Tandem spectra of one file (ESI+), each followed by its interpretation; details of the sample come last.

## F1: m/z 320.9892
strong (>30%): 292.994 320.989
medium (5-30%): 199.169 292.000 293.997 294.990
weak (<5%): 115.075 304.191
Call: Unknown. Observed at 282 s.

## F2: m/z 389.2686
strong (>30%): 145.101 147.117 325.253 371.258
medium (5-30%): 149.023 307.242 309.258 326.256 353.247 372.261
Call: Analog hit: 12-Ketolithocholic acid | CC(CCC(=O)O)C1CCC2C3CCC4CC(O)CCC4(C)C3CC(=O)C12C | [M+H-H2O]+ | delta +15.9949 | +O. (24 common, 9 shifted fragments) Ion formula C24H37O4+. The scaffold is a hypothesis. Observed at 286 s.
Peaks: 371.258: C24H35O3+ (H2O lost); 353.247: C24H33O2+ (2 H2O lost); 325.253: C23H33O+ (CH2O2 + H2O lost); 309.258: C23H33+ (CH4O4 lost); 147.117: C11H15+; 145.101: C11H13+

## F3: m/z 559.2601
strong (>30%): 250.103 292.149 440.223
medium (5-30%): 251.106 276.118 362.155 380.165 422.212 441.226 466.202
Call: C33H36FN2O5+; most likely C33H35FN2O5 as [M+H]+. No structure assigned. Class: Pyrroles. Observed at 290 s.
Peaks: 292.149: C20H19FN+; 276.118: C19H15FN+; 250.103: C17H13FN+
